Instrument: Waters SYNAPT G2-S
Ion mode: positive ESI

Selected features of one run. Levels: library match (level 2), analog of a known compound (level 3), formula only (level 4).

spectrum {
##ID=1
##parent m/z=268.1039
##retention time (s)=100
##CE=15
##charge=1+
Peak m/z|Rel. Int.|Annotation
94.0407|5|C4H4N3+
110.0354|5|
119.0352|17|
120.0335|2|
136.0621|100|C5H6N5+ protonated adenine
137.0461|34|C5H5N4O+
137.0650|6|
138.0493|3|
}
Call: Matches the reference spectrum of Adenosine. Formula C10H13N5O4, ion [M+H]+, structure Nc1ncnc2c1ncn2C1OC(CO)C(O)C1O. (Purine nucleosides)

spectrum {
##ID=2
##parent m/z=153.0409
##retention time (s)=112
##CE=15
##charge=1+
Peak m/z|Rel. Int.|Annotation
72.0708|36|
82.0410|13|C3H4N3+ (C2HNO2 lost)
108.0168|12|
109.9214|11|
110.0343|88|C4H4N3O+ (HNCO lost)
113.9629|17|
127.1021|10|
129.0577|10|
136.0150|100|
153.0393|18|precursor
}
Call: Ion C5H5N4O2+, likely [M+H]+ of C5H4N4O2; structure open. Estimated probability 0.90.
Possible structures for C5H4N4O2 [M+H]+ (probability): Oxypurinol, O=c1nc2[nH][nH]cc-2c(=O)[nH]1 0.28; something else 0.72

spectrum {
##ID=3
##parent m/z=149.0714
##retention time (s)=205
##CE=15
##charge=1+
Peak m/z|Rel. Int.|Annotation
79.0417|6|
94.0660|18|C6H8N+ (C2HNO lost)
95.1271|7|
99.8607|6|
105.0464|20|
106.0531|29|C6H6N2+•
106.0662|21|C7H8N+ (HNCO lost)
121.0756|31|C7H9N2+ (CO lost)
134.0489|96|C7H6N2O+•
149.0719|100|precursor
}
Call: Ion C8H9N2O+, likely [M+H]+ of C8H8N2O; structure open. Estimated probability 0.94.
Possible structures for C8H8N2O [M+H]+ (probability): 5-methyl-1,3-dihydrobenzimidazol-2-one, Cc1ccc2[nH]c(=O)[nH]c2c1 0.50; 4-methyl-1,3-dihydrobenzimidazol-2-one, Cc1cccc2[nH]c(=O)[nH]c12 0.09; something else 0.41

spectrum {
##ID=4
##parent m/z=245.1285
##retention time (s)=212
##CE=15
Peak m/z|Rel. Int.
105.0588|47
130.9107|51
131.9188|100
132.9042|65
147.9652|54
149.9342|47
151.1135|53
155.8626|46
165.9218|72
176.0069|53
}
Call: Unknown.

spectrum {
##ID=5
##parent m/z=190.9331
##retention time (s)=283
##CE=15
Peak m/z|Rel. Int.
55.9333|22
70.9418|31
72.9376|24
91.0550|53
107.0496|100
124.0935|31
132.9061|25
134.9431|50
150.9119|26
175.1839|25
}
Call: No annotation.

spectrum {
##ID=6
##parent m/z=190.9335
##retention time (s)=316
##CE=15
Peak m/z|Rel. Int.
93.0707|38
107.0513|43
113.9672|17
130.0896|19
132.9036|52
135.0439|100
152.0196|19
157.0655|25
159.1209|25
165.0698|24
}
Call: No confident match or formula.

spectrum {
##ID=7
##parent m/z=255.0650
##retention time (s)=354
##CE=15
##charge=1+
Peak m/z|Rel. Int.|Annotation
128.0626|8|C10H8+•
137.0235|14|C7H5O3+
152.0621|21|C12H8+•
153.0688|15|
171.0811|9|C12H11O+ (C3O3 lost)
181.0612|10|
181.0653|30|C13H9O+ (C2H2O3 lost)
199.0749|34|C13H11O2+ (C2O2 lost)
227.0723|13|C14H11O3+ (CO lost)
255.0653|100|precursor
}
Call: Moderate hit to Daidzein, O=c1c(-c2ccc(O)cc2)coc2cc(O)ccc12; C15H10O4 as [M+H]+. The formula is firmer than the structure.

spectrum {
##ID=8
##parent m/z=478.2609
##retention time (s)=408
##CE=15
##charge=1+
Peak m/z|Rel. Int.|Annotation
126.0220|59|C2H8NO3S+
145.1010|22|C11H13+
157.0991|23|
183.1182|26|C14H15+
211.1493|27|C16H19+
317.2252|27|C24H29+
335.2358|100|C24H31O+
353.2471|42|C24H33O2+
460.2494|27|
478.2607|44|precursor
}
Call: Level 3: related to the [M+H-2H2O]+ ion of taurohyocholic acid, CC(CCC(=O)NCCS(=O)(=O)O)C1CCC2C3C(O)C(O)C4CC(O)CCC4(C)C3CCC12C, with -H2 (-2.0157 Da). Ion formula C26H40NO5S+. The formula is firmer than the structure.

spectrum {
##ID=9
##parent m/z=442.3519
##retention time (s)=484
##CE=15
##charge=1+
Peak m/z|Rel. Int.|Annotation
85.0291|17|C4H5O2+
105.0705|13|C8H9+
119.0860|13|C9H11+
133.0655|14|C9H9O+
144.1034|13|C7H14NO2+
145.0997|11|
165.0495|12|
180.0783|9|C10H12O3+•
254.2028|11|
442.3495|100|precursor
}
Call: CAR 18:1;O, C25H47NO5, [M+H]+; acylcarnitine by its class-specific fragments.

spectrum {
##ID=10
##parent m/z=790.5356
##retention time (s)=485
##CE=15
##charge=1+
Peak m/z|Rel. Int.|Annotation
117.0711|3|
184.0723|3|
339.2882|6|C21H39O3+
437.1928|3|
649.5165|100|
650.5194|54|C42H68NO4+
651.5294|23|
651.6433|3|
652.5352|4|
790.5391|8|precursor
}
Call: PE 40:7, C45H76NO8P, [M+H]+; phosphatidylethanolamine by its class-specific fragments.

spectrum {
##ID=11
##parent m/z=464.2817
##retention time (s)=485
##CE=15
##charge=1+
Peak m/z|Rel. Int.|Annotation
105.0703|54|C8H9+
119.0867|69|C9H11+
126.0218|64|C2H8NO3S+
133.1011|51|C10H13+
201.1643|58|C15H21+
215.1793|69|C16H23+
271.2055|69|C19H27O+
321.2563|79|
339.2690|87|C24H35O+
464.2830|100|precursor
}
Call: [M+H-2H2O]+ of C26H45NO6S: Taurodeoxycholic acid, CC(CCC(=O)NCCS(=O)(=O)O)C1CCC2C3CCC4CC(O)CCC4(C)C3CC(O)C12C, or an isomer much like it. Class: Steroids and steroid derivatives. Estimated probability 0.91.
Possible structures (probability): Taurodeoxycholic acid, CC(CCC(=O)NCCS(=O)(=O)O)C1CCC2C3CCC4CC(O)CCC4(C)C3CC(O)C12C as [M+H-2H2O]+ 0.48; CC(CCC(=O)NCCS(=O)(=O)O)C1CCC2C3CC=C4CC(O)CCC4(C)C3CCC12C as [M+H-H2O]+ 0.10; Taurochenodeoxycholic acid, CC(CCC(=O)NCCS(=O)(=O)O)C1CCC2C3C(O)CC4CC(O)CCC4(C)C3CCC12C as [M+H-2H2O]+ 0.06; something else 0.36

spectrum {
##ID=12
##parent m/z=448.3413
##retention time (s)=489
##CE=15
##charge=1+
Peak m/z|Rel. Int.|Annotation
85.0289|9|C4H5O2+
91.0534|3|
93.0703|4|C7H9+
95.0862|3|C7H11+
105.0703|3|C8H9+
119.0861|2|C9H11+
121.1007|2|C9H13+
131.0854|6|C10H11+
145.1025|3|C11H13+
448.3414|100|precursor
}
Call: Lipid: CAR 20:4 (C27H45NO4, [M+H]+).

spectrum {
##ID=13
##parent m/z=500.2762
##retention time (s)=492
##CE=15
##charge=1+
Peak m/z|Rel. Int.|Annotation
91.0545|23|C7H7+
105.0704|15|C8H9+
117.0703|14|C9H9+
119.0860|14|C9H11+
131.0856|23|C10H11+
133.1014|10|C10H13+
145.1012|14|C11H13+
159.1171|11|C12H15+
359.2576|100|C23H35O3+
360.2614|27|
}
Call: [M+H]+ of LPE 20:5, C25H42NO7P (rule-based lipid annotation).

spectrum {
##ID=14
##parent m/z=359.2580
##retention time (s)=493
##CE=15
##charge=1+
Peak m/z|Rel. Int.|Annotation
91.0541|100|C7H7+
93.0699|47|C7H9+
95.0864|25|C7H11+
105.0703|57|C8H9+
115.0553|41|C9H7+
117.0702|78|C9H9+
119.0852|42|C9H11+
129.0699|59|C10H9+
131.0863|65|C10H11+
145.1029|44|
}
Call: The ion is C23H35O3+. Estimated probability 0.99.

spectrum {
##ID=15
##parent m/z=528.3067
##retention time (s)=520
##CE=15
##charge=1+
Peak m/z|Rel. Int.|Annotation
91.0545|5|C7H7+
93.0703|2|
105.0698|3|
117.0702|3|
119.0855|3|
131.0849|4|C10H11+
356.2928|2|
387.2884|100|C25H39O3+
388.2917|30|
389.2946|5|
}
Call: Fragments are those of a lysophosphatidylethanolamine. Mass fits LPE 22:5, C27H46NO7P, as [M+H]+.

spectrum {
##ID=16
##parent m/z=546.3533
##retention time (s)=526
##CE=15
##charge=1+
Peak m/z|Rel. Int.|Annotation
86.0967|9|C5H12N+
125.0001|9|C2H6O4P+
184.0736|100|C5H15NO4P+
185.0768|5|
546.3533|3|precursor
}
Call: The ion is C28H53NO7P+. Class: Glycerophospholipids. Estimated probability 0.99.

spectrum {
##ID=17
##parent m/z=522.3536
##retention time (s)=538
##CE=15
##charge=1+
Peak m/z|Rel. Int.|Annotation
86.0967|9|C5H12N+
125.0001|9|C2H6O4P+
184.0737|100|C5H15NO4P+
185.0767|5|
522.3539|2|precursor
}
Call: The ion is C26H53NO7P+. Class: Glycerophospholipids. Estimated probability 1.00.

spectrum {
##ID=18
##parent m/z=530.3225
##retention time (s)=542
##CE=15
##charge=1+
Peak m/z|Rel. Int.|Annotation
104.1085|33|
133.0867|26|
167.0360|24|
177.1173|22|
184.0722|66|
216.9348|21|
389.3039|100|C25H41O3+
390.3087|44|
442.2295|18|
475.2319|20|
}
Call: The ion is best explained as C27H49NO7P+.

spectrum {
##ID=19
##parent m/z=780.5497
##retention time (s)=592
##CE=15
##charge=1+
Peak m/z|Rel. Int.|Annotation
86.0967|5|C5H12N+
146.9818|7|C2H5NaO4P+
184.0738|46|
575.5015|13|
576.5060|5|
597.4836|41|
598.4874|18|
721.4754|32|C39H71NaO8P+ (C3H9N lost)
722.4785|14|
780.5499|100|precursor
}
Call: The ion is C42H80NNaO8P+. Class: Glycerophospholipids. Estimated probability 0.98.

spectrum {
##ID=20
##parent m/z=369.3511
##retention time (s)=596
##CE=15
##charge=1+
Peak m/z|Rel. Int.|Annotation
91.0543|35|C7H7+
105.0705|63|C8H9+
119.0861|41|C9H11+
133.1023|44|C10H13+
135.1174|31|C10H15+
145.1024|34|C11H13+
147.1173|100|C11H15+
161.1326|54|C12H17+
369.3469|46|
369.3564|37|precursor
}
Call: The ion is C27H45+. Class: Steroids and steroid derivatives. Estimated probability 1.00.
